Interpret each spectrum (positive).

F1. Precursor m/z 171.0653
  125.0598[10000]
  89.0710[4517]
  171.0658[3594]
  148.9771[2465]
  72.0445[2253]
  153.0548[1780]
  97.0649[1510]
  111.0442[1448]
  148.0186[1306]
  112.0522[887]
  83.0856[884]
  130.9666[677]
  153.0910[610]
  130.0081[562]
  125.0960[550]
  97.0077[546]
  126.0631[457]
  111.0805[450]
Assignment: Likely formula C8H10O4 ([M+H]+, ion C8H11O4+). (p = 0.99). RT = 2.4 min.
Peak formulas, by exact mass: 171.0658: C8H11O4+ precursor; 153.0548: C8H9O3+ (loss of H2O); 125.0598: C7H9O2+ (loss of CH2O2); 111.0442: C6H7O2+ (loss of C2H4O2); 97.0649: C6H9O+ (loss of C2H2O3); 83.0856: C6H11+ (loss of C2O4)
Possible structures for C8H10O4 [M+H]+ (probability): 0.15 Penicillic acid, C=C(C)C(=O)C(=CC(=O)O)OC; 0.06 5-hydroxy-4-methoxy-5-prop-1-en-2-ylfuran-2-one, C=C(C)C1(O)OC(=O)C=C1OC; 0.79 other

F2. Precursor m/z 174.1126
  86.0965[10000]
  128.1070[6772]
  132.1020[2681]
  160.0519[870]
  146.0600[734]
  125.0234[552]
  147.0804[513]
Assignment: [M+H]+, C8H15NO3, CC(C)CC(NC(C)=O)C(=O)O, N-acetyl-l-leucine [level 2] Alternative with the same formula: N-Acetyl-D-allo-isoleucine (CCC(C)C(NC(C)=O)C(=O)O). Class: Organic acids and derivatives > Carboxylic acids and derivatives. RT = 2.4 min.
Peak formulas, by exact mass: 132.1020: C6H14NO2+ (loss of C2H2O); 128.1070: C7H14NO+ (loss of CH2O2); 86.0965: C5H12N+ (loss of C3H4O3)

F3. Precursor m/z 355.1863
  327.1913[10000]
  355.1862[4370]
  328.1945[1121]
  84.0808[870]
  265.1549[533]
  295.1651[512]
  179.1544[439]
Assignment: Ion formula C17H27N2O6+; adduct and structure open. (p = 0.99). RT = 2.4 min.
Peak formulas, by exact mass: 355.1862: C17H27N2O6+ precursor; 327.1913: C16H27N2O5+ (loss of CO); 295.1651: C15H23N2O4+ (loss of C2H4O2); 265.1549: C14H21N2O3+ (loss of C3H6O3); 179.1544: C11H19N2+ (loss of C6H8O6); 84.0808: C5H10N+

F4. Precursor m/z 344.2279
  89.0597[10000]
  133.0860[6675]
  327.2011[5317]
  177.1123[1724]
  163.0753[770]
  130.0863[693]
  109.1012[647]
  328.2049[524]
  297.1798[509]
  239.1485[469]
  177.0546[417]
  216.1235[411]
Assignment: C14H30O8, seen as [M+NH4]+; assigned to heptaethylene glycol, OCCOCCOCCOCCOCCOCCOCCO. Class: Organooxygen compounds. (p = 0.94). RT = 2.4 min.
Peak formulas, by exact mass: 327.2011: C14H31O8+ (loss of NH3); 239.1485: C10H23O6+ (*OCCOCCOCCOCCOCCO); 177.1123: C8H17O4+ (*CCOCCOCCOCCO); 163.0753: C10H11O2+ (loss of C4H23NO6); 133.0860: C6H13O3+ (*CCOCCOCCO); 109.1012: C8H13+; 89.0597: C4H9O2+ (*CCOCCO)
Possible structures for C14H30O8 [M+NH4]+ (probability): 0.94 heptaethylene glycol, OCCOCCOCCOCCOCCOCCOCCO; 0.06 other

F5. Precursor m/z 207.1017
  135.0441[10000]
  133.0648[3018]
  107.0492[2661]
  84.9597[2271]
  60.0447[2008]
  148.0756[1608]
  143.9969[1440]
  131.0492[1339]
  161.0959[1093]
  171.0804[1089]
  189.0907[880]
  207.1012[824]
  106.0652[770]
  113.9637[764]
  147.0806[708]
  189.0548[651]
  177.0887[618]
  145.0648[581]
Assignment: Ion formula C12H15O3+; adduct and structure open. (p = 0.99). RT = 2.4 min.
Peak formulas, by exact mass: 207.1012: C12H15O3+ precursor; 189.0907: C12H13O2+ (loss of H2O); 171.0804: C12H11O+ (loss of 2 H2O); 161.0959: C11H13O+ (loss of CH2O2); 147.0806: C10H11O+ (loss of C2H4O2); 145.0648: C10H9O+ (loss of C2H6O2); 135.0441: C8H7O2+ (loss of C4H8O); 133.0648: C9H9O+ (loss of C3H6O2); 131.0492: C9H7O+ (loss of C3H8O2); 107.0492: C7H7O+ (loss of C5H8O2)

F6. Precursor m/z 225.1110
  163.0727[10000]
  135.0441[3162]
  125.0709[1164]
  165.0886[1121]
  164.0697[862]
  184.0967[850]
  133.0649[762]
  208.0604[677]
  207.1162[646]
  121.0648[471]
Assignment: Not annotated. RT = 2.4 min

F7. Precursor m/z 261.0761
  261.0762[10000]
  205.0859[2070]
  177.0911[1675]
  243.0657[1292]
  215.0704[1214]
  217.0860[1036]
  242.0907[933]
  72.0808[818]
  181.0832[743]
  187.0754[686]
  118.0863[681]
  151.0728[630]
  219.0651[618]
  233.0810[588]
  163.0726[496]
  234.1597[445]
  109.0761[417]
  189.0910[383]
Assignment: Ion formula C14H13O5+; adduct and structure open. (p = 0.97). RT = 2.5 min.
Peak formulas, by exact mass: 261.0762: C14H13O5+ precursor; 243.0657: C14H11O4+ (loss of H2O); 233.0810: C13H13O4+ (loss of CO); 219.0651: C12H11O4+ (loss of C2H2O); 217.0860: C13H13O3+ (loss of CO2); 215.0704: C13H11O3+ (loss of CH2O2); 205.0859: C12H13O3+ (loss of C2O2); 189.0910: C12H13O2+ (loss of C2O3); 187.0754: C12H11O2+ (loss of C2H2O3); 177.0911: C11H13O2+ (loss of C3O3)

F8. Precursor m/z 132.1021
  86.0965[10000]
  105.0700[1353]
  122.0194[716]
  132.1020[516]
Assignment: Likely formula C6H13NO2 ([M+H]+, ion C6H14NO2+). Class: Carboxylic acids and derivatives. (p = 1.00). RT = 2.5 min.
Peak formulas, by exact mass: 132.1020: C6H14NO2+ precursor; 86.0965: C5H12N+ (loss of CH2O2)
Possible structures for C6H13NO2 [M+H]+ (probability): 0.15 Leucine, CC(C)CC(N)C(=O)O; 0.04 Isoleucine, CCC(C)C(N)C(=O)O; 0.04 Norleucine, CCCCC(N)C(=O)O; 0.77 other

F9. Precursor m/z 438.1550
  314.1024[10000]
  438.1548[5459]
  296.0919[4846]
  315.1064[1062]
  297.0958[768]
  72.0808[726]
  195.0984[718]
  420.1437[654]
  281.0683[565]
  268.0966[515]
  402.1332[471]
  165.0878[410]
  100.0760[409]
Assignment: No annotation. RT = 2.5 min

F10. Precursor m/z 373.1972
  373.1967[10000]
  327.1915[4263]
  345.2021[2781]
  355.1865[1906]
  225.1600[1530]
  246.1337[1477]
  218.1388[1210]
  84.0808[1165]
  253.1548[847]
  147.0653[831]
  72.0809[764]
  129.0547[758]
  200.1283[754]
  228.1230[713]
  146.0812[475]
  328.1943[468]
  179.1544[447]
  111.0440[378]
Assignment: Likely formula C17H28N2O7 ([M+H]+, ion C17H29N2O7+). (p = 0.90). RT = 2.5 min.
Peak formulas, by exact mass: 373.1967: C17H29N2O7+ precursor; 355.1865: C17H27N2O6+ (loss of H2O); 345.2021: C16H29N2O6+ (loss of CO); 327.1915: C16H27N2O5+ (loss of CH2O2); 253.1548: C13H21N2O3+ (loss of C4H8O4); 246.1337: C11H20NO5+ (loss of C6H9NO2); 228.1230: C11H18NO4+ (loss of C6H11NO3); 225.1600: C12H21N2O2+ (loss of C5H8O5); 218.1388: C10H20NO4+ (loss of C7H9NO3); 200.1283: C10H18NO3+ (loss of C7H11NO4); 179.1544: C11H19N2+ (loss of C6H10O7); 147.0653: C6H11O4+; 146.0812: C6H12NO3+; 129.0547: C6H9O3+; 111.0440: C6H7O2+; 84.0808: C5H10N+; 72.0809: C4H10N+

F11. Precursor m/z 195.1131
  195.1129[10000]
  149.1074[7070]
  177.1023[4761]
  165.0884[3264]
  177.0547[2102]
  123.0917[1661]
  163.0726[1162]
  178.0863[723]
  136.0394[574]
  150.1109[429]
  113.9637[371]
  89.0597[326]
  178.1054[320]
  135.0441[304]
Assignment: Ion formula C10H15N2O2+; adduct and structure open. (p = 0.99). RT = 2.5 min.
Peak formulas, by exact mass: 195.1129: C10H15N2O2+ precursor; 178.0863: C10H12NO2+ (loss of NH3); 177.1023: C10H13N2O+ (loss of H2O); 149.1074: C9H13N2+ (loss of CH2O2); 136.0394: C7H6NO2+ (loss of C3H9N); 135.0441: C8H7O2+ (loss of C2H8N2); 123.0917: C7H11N2+ (loss of C3H4O2)
Possible structures for C10H14N2O2 [M+H]+ (probability): 0.11 3-ethyl-4-(1H-imidazol-5-ylmethyl)oxolan-2-one, CCC1C(=O)OCC1Cc1cnc[nH]1; 0.07 Laccarin, CC(O)=C1C(O)=NC2C1=NCCC2C; 0.04 3-(4,5,6,7-tetrahydro-1H-benzimidazol-2-yl)propanoic acid, O=C(O)CCc1nc2c([nH]1)CCCC2; 0.78 other

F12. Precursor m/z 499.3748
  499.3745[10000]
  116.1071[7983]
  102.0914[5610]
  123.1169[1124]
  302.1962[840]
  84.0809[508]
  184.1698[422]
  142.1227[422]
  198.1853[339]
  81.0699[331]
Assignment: Likely formula C27H50N2O6 ([M+H]+, ion C27H51N2O6+). (p = 0.97). RT = 2.5 min.
Peak formulas, by exact mass: 499.3745: C27H51N2O6+ precursor; 302.1962: C15H28NO5+ (loss of C12H23NO); 198.1853: C12H24NO+; 184.1698: C11H22NO+; 142.1227: C8H16NO+; 123.1169: C9H15+; 116.1071: C6H14NO+; 102.0914: C5H12NO+; 84.0809: C5H10N+; 81.0699: C6H9+

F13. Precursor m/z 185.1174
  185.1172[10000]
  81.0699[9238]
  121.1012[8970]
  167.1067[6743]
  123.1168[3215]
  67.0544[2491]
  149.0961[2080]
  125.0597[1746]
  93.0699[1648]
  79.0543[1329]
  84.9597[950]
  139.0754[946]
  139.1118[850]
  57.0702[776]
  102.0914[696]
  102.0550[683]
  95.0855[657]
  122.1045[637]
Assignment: Ion formula C10H17O3+; adduct and structure open. (p = 1.00). RT = 2.6 min.
Peak formulas, by exact mass: 185.1172: C10H17O3+ precursor; 167.1067: C10H15O2+ (loss of H2O); 149.0961: C10H13O+ (loss of 2 H2O); 139.1118: C9H15O+ (loss of CH2O2); 139.0754: C8H11O2+ (loss of C2H6O); 125.0597: C7H9O2+ (loss of C3H8O); 123.1168: C9H15+ (loss of CH2O3); 121.1012: C9H13+ (loss of CH2O2 + H2O); 95.0855: C7H11+ (loss of C3H6O3); 93.0699: C7H9+ (loss of C3H8O3); 81.0699: C6H9+ (loss of C4H8O3); 79.0543: C6H7+ (loss of C4H10O3); 67.0544: C5H7+ (loss of C5H10O3); 57.0702: C4H9+ (loss of C6H8O3)

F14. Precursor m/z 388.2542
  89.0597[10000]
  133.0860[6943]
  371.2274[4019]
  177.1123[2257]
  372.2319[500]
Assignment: C16H34O9, seen as [M+NH4]+; assigned to Octaethylene glycol, OCCOCCOCCOCCOCCOCCOCCOCCO. Class: Organooxygen compounds. (p = 0.91). RT = 2.7 min.
Peak formulas, by exact mass: 371.2274: C16H35O9+ (loss of NH3); 177.1123: C8H17O4+ (*CCOCCOCCOCCO); 133.0860: C6H13O3+ (*CCOCCOCCO); 89.0597: C4H9O2+ (*CCOCCO)
Possible structures for C16H34O9 [M+NH4]+ (probability): 0.91 Octaethylene glycol, OCCOCCOCCOCCOCCOCCOCCOCCO; 0.09 other

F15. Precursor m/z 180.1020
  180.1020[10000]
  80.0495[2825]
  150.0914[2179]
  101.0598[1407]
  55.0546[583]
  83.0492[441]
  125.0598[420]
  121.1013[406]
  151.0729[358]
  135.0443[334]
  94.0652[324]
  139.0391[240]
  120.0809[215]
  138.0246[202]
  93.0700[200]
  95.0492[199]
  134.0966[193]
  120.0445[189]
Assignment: Ion formula C10H14NO2+; adduct and structure open. (p = 0.99). RT = 2.7 min.
Peak formulas, by exact mass: 180.1020: C10H14NO2+ precursor; 150.0914: C9H12NO+ (loss of CH2O); 135.0443: C8H7O2+ (loss of C2H7N); 134.0966: C9H12N+ (loss of CH2O2); 125.0598: C7H9O2+ (loss of C3H5N); 121.1013: C9H13+ (loss of CHNO2); 120.0809: C8H10N+ (loss of C2H4O2); 120.0445: C7H6NO+ (loss of C3H8O); 101.0598: C5H9O2+ (loss of C5H5N); 95.0492: C6H7O+ (loss of C4H7NO); 94.0652: C6H8N+ (loss of C4H6O2); 93.0700: C7H9+ (loss of C3H5NO2); 83.0492: C5H7O+ (loss of C5H7NO); 80.0495: C5H6N+ (loss of C5H8O2); 55.0546: C4H7+ (loss of C6H7NO2)

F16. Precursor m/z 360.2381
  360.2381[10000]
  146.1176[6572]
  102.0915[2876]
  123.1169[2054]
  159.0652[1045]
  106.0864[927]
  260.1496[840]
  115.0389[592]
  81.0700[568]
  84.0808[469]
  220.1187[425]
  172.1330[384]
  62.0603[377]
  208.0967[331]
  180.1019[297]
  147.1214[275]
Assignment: Likely formula C18H33NO6 ([M+H]+, ion C18H34NO6+). (p = 0.97). RT = 2.7 min.
Peak formulas, by exact mass: 360.2381: C18H34NO6+ precursor; 260.1496: C12H22NO5+ (loss of C6H12O); 220.1187: C9H18NO5+ (loss of C9H16O); 180.1019: C10H14NO2+ (loss of C8H20O4); 172.1330: C9H18NO2+ (loss of C9H16O4); 159.0652: C7H11O4+; 146.1176: C7H16NO2+; 123.1169: C9H15+; 115.0389: C5H7O3+; 106.0864: C4H12NO2+; 102.0915: C5H12NO+; 84.0808: C5H10N+; 81.0700: C6H9+; 62.0603: C2H8NO+
Possible structures for C18H33NO6 [M+H]+ (probability): 0.04 COC(=O)CCC(=O)OC1CC(C)(C)N(OCC(C)(C)O)C(C)(C)C1; 0.03 CC(C)(O)CON1C(C)(C)CC(OC(=O)CCCC(=O)O)CC1(C)C; 0.03 CC1(C)CC(O)CC(C)(C)N1CCOCCOC(=O)CCCC(=O)O (in silico); 0.90 other

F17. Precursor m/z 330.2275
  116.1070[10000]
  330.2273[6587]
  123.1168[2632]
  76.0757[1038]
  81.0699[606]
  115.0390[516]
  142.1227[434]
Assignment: Likely formula C17H31NO5 ([M+H]+, ion C17H32NO5+). (p = 0.97). RT = 2.8 min.
Peak formulas, by exact mass: 330.2273: C17H32NO5+ precursor; 142.1227: C8H16NO+ (loss of C9H16O4); 123.1168: C9H15+; 116.1070: C6H14NO+; 115.0390: C5H7O3+; 81.0699: C6H9+; 76.0757: C3H10NO+
Possible structures for C17H31NO5 [M+H]+ (probability): 0.09 COCCN1C(C)(C)CC(OC(=O)CCCC(=O)O)CC1(C)C (in silico); 0.06 COCCN1C(C)(C)CC(OC(=O)CCC(=O)OC)CC1(C)C (in silico); 0.85 other

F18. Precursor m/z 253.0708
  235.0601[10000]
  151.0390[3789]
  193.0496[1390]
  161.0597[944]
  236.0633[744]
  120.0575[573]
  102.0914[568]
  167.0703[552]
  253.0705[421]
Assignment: Likely formula C12H12O6 ([M+H]+, ion C12H13O6+). (p = 0.99). RT = 2.8 min.
Peak formulas, by exact mass: 253.0705: C12H13O6+ precursor; 235.0601: C12H11O5+ (loss of H2O); 193.0496: C10H9O4+ (loss of C2H4O2); 167.0703: C9H11O3+ (loss of C3H2O3); 161.0597: C10H9O2+ (loss of C2H4O4); 151.0390: C8H7O3+ (loss of C4H6O3)
Possible structures for C12H12O6 [M+H]+ (probability): 0.10 Cc1cc(O)cc2c1C(=O)CC(O)(CC(=O)O)O2 (in silico); 0.06 5-(2,4-dihydroxy-6-methylphenyl)-3,5-dioxopentanoic acid, Cc1cc(O)cc(O)c1C(=O)CC(=O)CC(=O)O; 0.06 CC1(O)CC(=O)c2c(CC(=O)O)cc(O)cc2O1 (in silico); 0.78 other

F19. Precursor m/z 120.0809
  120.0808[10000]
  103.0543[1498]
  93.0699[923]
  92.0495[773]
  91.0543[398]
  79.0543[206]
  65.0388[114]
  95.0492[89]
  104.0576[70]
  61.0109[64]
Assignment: Ion formula C8H10N+; adduct and structure open. (p = 1.00). RT = 2.8 min.
Peak formulas, by exact mass: 120.0808: C8H10N+ precursor; 103.0543: C8H7+ (loss of NH3); 93.0699: C7H9+ (loss of HCN); 92.0495: C6H6N+ (loss of C2H4); 91.0543: C7H7+ (loss of CH3N); 79.0543: C6H7+ (loss of C2H3N); 65.0388: C5H5+ (loss of C3H5N)

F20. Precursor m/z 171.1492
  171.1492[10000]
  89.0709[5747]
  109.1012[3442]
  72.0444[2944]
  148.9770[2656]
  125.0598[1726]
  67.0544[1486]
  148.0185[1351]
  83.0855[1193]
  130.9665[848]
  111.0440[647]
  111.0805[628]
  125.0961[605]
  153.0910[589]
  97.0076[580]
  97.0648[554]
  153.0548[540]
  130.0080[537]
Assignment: Likely formula C9H18N2O ([M+H]+, ion C9H19N2O+). (p = 0.91). RT = 2.8 min.
Peak formulas, by exact mass: 171.1492: C9H19N2O+ precursor; 125.0961: C8H13O+ (loss of CH6N2); 111.0805: C7H11O+ (loss of C2H8N2); 109.1012: C8H13+ (loss of CH6N2O); 97.0648: C6H9O+ (loss of C3H10N2); 89.0709: C3H9N2O+ (loss of C6H10); 83.0855: C6H11+ (loss of C3H8N2O); 72.0444: C3H6NO+ (loss of C6H13N); 67.0544: C5H7+ (loss of C4H12N2O)

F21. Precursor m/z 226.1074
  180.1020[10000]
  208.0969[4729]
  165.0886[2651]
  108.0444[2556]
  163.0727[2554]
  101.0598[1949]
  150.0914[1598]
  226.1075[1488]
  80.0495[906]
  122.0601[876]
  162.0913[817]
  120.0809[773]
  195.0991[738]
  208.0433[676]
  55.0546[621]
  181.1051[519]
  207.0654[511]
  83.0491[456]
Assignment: Likely formula C11H15NO4 ([M+H]+, ion C11H16NO4+). (p = 0.99). RT = 2.8 min.
Peak formulas, by exact mass: 226.1075: C11H16NO4+ precursor; 208.0969: C11H14NO3+ (loss of H2O); 180.1020: C10H14NO2+ (loss of CH2O2); 162.0913: C10H12NO+ (loss of CH2O2 + H2O); 150.0914: C9H12NO+ (loss of C2H4O3); 122.0601: C7H8NO+ (loss of C4H8O3); 120.0809: C8H10N+ (loss of C3H6O4); 108.0444: C6H6NO+ (loss of C5H10O3); 101.0598: C5H9O2+ (loss of C6H7NO2); 83.0491: C5H7O+ (loss of C6H9NO3); 80.0495: C5H6N+ (loss of C6H10O4); 55.0546: C4H7+ (loss of C7H9NO4)
Possible structures for C11H15NO4 [M+H]+ (probability): 0.11 5-[2-formyl-5-(hydroxymethyl)pyrrol-1-yl]pentanoic acid, O=Cc1ccc(CO)n1CCCCC(=O)O (in silico); 0.89 other

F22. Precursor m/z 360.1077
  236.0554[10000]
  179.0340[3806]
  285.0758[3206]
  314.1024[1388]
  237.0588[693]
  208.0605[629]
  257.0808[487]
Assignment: Likely formula C18H17NO7 ([M+H]+, ion C18H18NO7+). (p = 0.97). RT = 2.9 min.
Peak formulas, by exact mass: 314.1024: C17H16NO5+ (loss of CH2O2); 285.0758: C16H13O5+ (loss of C2H5NO2); 257.0808: C15H13O4+ (loss of C3H5NO3); 236.0554: C11H10NO5+ (loss of C7H8O2); 208.0605: C10H10NO4+ (loss of C8H8O3); 179.0340: C9H7O4+ (loss of C9H11NO3)

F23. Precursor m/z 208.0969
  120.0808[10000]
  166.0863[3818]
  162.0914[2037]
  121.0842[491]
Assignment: Putatively N-acetylphenylalanine (C11H13NO3, [M+H]+): CC(=O)NC(Cc1ccccc1)C(=O)O May be an in-source fragment of F21. RT = 2.9 min.
Peak formulas, by exact mass: 166.0863: C9H12NO2+ (loss of C2H2O); 162.0914: C10H12NO+ (loss of CH2O2); 120.0808: C8H10N+ phenylalanine immonium

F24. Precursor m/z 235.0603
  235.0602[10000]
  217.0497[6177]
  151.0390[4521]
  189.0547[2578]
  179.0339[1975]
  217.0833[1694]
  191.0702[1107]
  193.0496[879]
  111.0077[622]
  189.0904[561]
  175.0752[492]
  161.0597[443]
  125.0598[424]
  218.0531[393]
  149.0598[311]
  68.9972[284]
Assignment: Ion formula C12H11O5+; adduct and structure open. Possibly formed in the source. (p = 1.00). RT = 2.9 min.
Peak formulas, by exact mass: 235.0602: C12H11O5+ precursor; 217.0497: C12H9O4+ (loss of H2O); 193.0496: C10H9O4+ (loss of C2H2O); 191.0702: C11H11O3+ (loss of CO2); 189.0547: C11H9O3+ (loss of CH2O2); 179.0339: C9H7O4+ (loss of C3H4O); 161.0597: C10H9O2+ (loss of C2H2O3); 151.0390: C8H7O3+ (loss of C4H4O2); 149.0598: C9H9O2+ (loss of C3H2O3); 111.0077: C5H3O3+ (loss of C7H8O2); 68.9972: C3HO2+ (loss of C9H10O3)

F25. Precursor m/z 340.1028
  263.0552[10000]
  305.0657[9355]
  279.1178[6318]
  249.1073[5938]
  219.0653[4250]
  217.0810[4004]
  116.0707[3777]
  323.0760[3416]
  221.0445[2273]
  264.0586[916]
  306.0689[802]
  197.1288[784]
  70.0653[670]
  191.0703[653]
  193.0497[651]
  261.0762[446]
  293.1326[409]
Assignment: Ion formula C15H18NO8+; adduct and structure open. (p = 1.00). RT = 3.0 min.
Peak formulas, by exact mass: 323.0760: C15H15O8+ (loss of NH3); 305.0657: C15H13O7+ (loss of H2O + NH3); 263.0552: C13H11O6+ (loss of C2H7NO2); 261.0762: C14H13O5+ (loss of CH5NO3); 221.0445: C11H9O5+ (loss of C4H9NO3); 219.0653: C12H11O4+ (loss of C3H7NO4); 193.0497: C10H9O4+ (loss of C5H9NO4); 191.0703: C11H11O3+ (loss of C4H7NO5)

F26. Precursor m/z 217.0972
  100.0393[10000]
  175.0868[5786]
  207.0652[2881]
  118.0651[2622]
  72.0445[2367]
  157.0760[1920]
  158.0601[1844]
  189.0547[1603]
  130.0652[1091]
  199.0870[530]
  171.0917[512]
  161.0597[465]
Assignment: Ion formula C12H13N2O2+; adduct and structure open. Class: Indoles and derivatives. (p = 1.00). RT = 3.0 min.
Peak formulas, by exact mass: 199.0870: C12H11N2O+ (loss of H2O); 175.0868: C10H11N2O+ (loss of C2H2O); 171.0917: C11H11N2+ (loss of CH2O2); 161.0597: C10H9O2+ (loss of C2H4N2); 158.0601: C10H8NO+ (loss of C2H5NO); 157.0760: C10H9N2+ (loss of C2H4O2); 130.0652: C9H8N+ (loss of C3H5NO2); 118.0651: C8H8N+ (loss of C4H5NO2); 100.0393: C4H6NO2+ (loss of C8H7N); 72.0445: C3H6NO+ (loss of C9H7NO)

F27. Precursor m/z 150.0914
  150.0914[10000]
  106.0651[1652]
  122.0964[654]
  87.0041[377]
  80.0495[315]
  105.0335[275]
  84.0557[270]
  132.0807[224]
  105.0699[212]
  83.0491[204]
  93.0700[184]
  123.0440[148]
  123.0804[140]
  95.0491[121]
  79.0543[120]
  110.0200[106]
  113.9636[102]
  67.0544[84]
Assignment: Ion formula C9H12NO+; adduct and structure open. (p = 0.99). RT = 3.1 min.
Peak formulas, by exact mass: 150.0914: C9H12NO+ precursor; 132.0807: C9H10N+ (loss of H2O); 123.0804: C8H11O+ (loss of HCN); 122.0964: C8H12N+ (loss of CO); 106.0651: C7H8N+ (loss of C2H4O); 105.0699: C8H9+ (loss of CH3NO); 105.0335: C7H5O+ (loss of C2H7N); 95.0491: C6H7O+ (loss of C3H5N); 93.0700: C7H9+ (loss of C2H3NO); 83.0491: C5H7O+ (loss of C4H5N); 80.0495: C5H6N+ (loss of C4H6O); 79.0543: C6H7+ (loss of C3H5NO); 67.0544: C5H7+ (loss of C4H5NO)

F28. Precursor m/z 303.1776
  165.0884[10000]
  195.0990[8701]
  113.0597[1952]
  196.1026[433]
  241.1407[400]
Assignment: Ion formula C11H23N6O4+; adduct and structure open. (p = 0.90). RT = 3.1 min.
Peak formulas, by exact mass: 241.1407: C9H17N6O2+ (loss of C2H6O2); 165.0884: C6H9N6+ (loss of C5H14O4); 113.0597: C6H9O2+ (loss of C5H14N6O2)

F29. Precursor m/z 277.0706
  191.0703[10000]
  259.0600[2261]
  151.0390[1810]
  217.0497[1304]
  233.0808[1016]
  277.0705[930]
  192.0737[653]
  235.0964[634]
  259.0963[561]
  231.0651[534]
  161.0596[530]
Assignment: Likely formula C14H12O6 ([M+H]+, ion C14H13O6+). (p = 0.97). RT = 3.2 min.
Peak formulas, by exact mass: 277.0705: C14H13O6+ precursor; 259.0600: C14H11O5+ (loss of H2O); 233.0808: C13H13O4+ (loss of CO2); 231.0651: C13H11O4+ (loss of CH2O2); 217.0497: C12H9O4+ (loss of C2H4O2); 191.0703: C11H11O3+ (loss of C3H2O3); 161.0596: C10H9O2+ (loss of C4H4O4); 151.0390: C8H7O3+ (loss of C6H6O3)
Possible structures for C14H12O6 [M+H]+ (probability): 0.18 Cc1cc2cc(O)cc(O)c2c(O)c1C(=O)CC(=O)O; 0.15 4-(7-hydroxy-5-methyl-4-oxochromen-2-yl)-3-oxobutanoic acid, Cc1cc(O)cc2oc(CC(=O)CC(=O)O)cc(=O)c12 (in silico); 0.67 other

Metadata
Species: Alternaria
Acquired on: Q Exactive
Study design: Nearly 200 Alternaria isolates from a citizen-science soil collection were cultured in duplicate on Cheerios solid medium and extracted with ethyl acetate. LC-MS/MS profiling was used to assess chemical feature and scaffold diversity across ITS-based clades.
Time: 3 weeks
Method: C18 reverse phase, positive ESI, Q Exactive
Extract: ethyl acetate
Material: fungal culture extract
Study: Chemical and Genetic Fungal Diversity
Repository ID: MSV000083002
